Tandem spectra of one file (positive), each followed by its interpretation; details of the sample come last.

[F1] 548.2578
[60.045,68] = C2H6NO+
[72.081,57] = C4H10N+
[74.060,56] = C3H8NO+
[84.045,66] = C4H6NO+
[84.081,71] = C5H10N+
[86.097,999] = C5H12N+
[90.013,52]
[102.055,223] = C4H8NO2+
[110.071,235] = C5H8N3+
[116.070,61] = C5H10NO2+
[130.050,62] = C5H8NO3+
[148.061,223] = C5H10NO4+
[155.081,58] = C7H11N2O2+
[173.093,395] = C7H13N2O3+
[173.127,63]
[185.092,72] = C8H13N2O3+
[201.087,617] = C8H13N2O4+
[201.123,234] = C9H17N2O3+
[209.140,213] = C10H17N4O+
[235.093,308] = C8H15N2O6+
[237.135,120] = C11H17N4O2+
[281.990,66]
[314.170,90] = C14H24N3O5+
[326.386,57]
[348.177,82] = C14H26N3O7+
[356.818,64]
[391.345,58]
[421.994,64]
Assignment: C22H38N5O11+; most likely C22H37N5O11 as [M+H]+. No structure assigned. Likely class: Polypeptides. (p = 0.98). Observed at 59 s.
Candidates for C22H37N5O11 [M+H]+, with the chance of each: CC(C)CC(NC(=O)C(CCC(=O)O)NC(=O)C(C)N)C(=O)NC(CO)C(=O)NC(CCC(=O)O)C(=O)O (in silico) (0.11) | other (0.89)

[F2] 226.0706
[55.055,135] = C4H7+
[69.070,282] = C5H9+
[70.065,999] = C4H8N+
[81.070,130] = C6H9+
[84.081,398]
[86.097,457]
[90.977,415]
[93.070,156] = C7H9+
[95.086,119] = C7H11+
[96.006,508]
[109.102,136]
[110.060,141] = C6H8NO+
[116.071,405]
[120.081,288] = C8H10N+
[121.102,160]
[126.055,148] = C6H8NO2+
[136.075,128] = C8H10NO+
[152.071,292] = C8H10NO2+
[166.059,117]
[180.065,574] = C9H10NO3+
[181.134,145]
[182.059,493]
[182.080,179]
[184.969,446]
[203.939,130]
[208.060,115] = C10H10NO4+
[210.053,375] = C10H10O5+•
[226.071,559] = C10H12NO5+ (precursor)
Assignment: Best ion formula, uncertain: C10H12NO5+. (p = 0.56). Observed at 60 s.

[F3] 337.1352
[60.056,193]
[70.066,269] = C4H8N+
[72.081,409] = C4H10N+
[84.081,282] = C5H10N+
[86.097,292]
[116.071,589] = C5H10NO2+
[120.081,983] = C8H10N+
[130.065,175] = C9H8N+
[132.081,193] = C9H10N+
[136.076,226] = C8H10NO+
[142.050,143]
[144.081,258] = C10H10N+
[146.060,596] = C9H8NO+
[155.118,140]
[156.081,262]
[159.113,578]
[166.050,159]
[188.055,222]
[188.071,999] = C11H10NO2+
[189.074,149]
[191.118,620]
[193.097,202] = C10H13N2O2+
[202.086,208] = C12H12NO2+
[228.102,164] = C14H14NO2+
[229.097,874] = C13H13N2O2+
[301.118,281]
[302.101,473]
[319.128,284]
Assignment: Ion C20H18FN2O2+; neutral C20H17FN2O2, RDBE 13; structure open. Observed at 64 s.

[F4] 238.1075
[72.081,103] = C4H10N+
[84.081,90] = C5H10N+
[87.044,61] = C4H7O2+
[89.060,815] = C4H9O2+
[105.034,92] = C7H5O+
[120.081,288] = C8H10N+
[132.081,463] = C9H10N+
[133.086,310] = C6H13O3+
[142.050,90] = C6H8NO3+
[149.060,72] = C9H9O2+
[149.072,111]
[163.076,104] = C10H11O2+
[166.086,363] = C9H12NO2+
[178.087,59] = C10H12NO2+
[192.066,227] = C10H10NO3+
[192.102,999] = C11H14NO2+
[193.106,152]
[220.133,76]
[238.107,83] = C12H16NO4+ (precursor)
Assignment: C12H16NO4+; most likely C12H15NO4 as [M+H]+. No structure assigned. Likely class: Carboxylic acids and derivatives. (p = 0.98). Observed at 65 s.

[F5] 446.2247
[70.065,136] = C4H8N+
[72.081,614] = C4H10N+
[84.045,101] = C4H6NO+
[86.097,348] = C5H12N+
[88.039,249] = C3H6NO2+
[91.058,50]
[101.071,77] = C4H9N2O+
[102.055,98] = C4H8NO2+
[116.071,41] = C5H10NO2+
[140.068,49]
[167.056,45] = C6H7N4O2+
[185.056,187] = C7H9N2O4+
[195.040,100] = C8H7N2O4+
[202.082,151] = C7H12N3O4+
[212.067,124] = C8H10N3O4+
[213.051,121] = C8H9N2O5+
[217.155,143] = C10H21N2O3+
[230.077,999] = C8H12N3O5+
[231.079,40]
[243.133,78] = C11H19N2O4+
[284.124,42] = C12H18N3O5+
[329.146,133] = C13H21N4O6+
[359.028,89]
Assignment: C18H32N5O8+; most likely C18H31N5O8 as [M+H]+. No structure assigned. Likely class: Polypeptides. (p = 0.96). Observed at 68 s.
Candidates for C18H31N5O8 [M+H]+, with the chance of each: CC(C)C(NC(=O)C(NC(=O)C(CC(N)=O)NC(=O)C(N)CC(=O)O)C(C)C)C(=O)O (in silico) (0.18) | other (0.82)

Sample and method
Organism or sample type: Mus musculus
Acquired on: Q Exactive
Study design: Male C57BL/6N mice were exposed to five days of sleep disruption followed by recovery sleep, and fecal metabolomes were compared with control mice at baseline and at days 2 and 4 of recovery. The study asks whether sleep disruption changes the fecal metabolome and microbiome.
Material: feces
Strain: C57BL/6N
Method: C18 UHPLC, Q Exactive, positive mode
Project: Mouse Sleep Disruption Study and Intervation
Keywords: Sleep Disruption
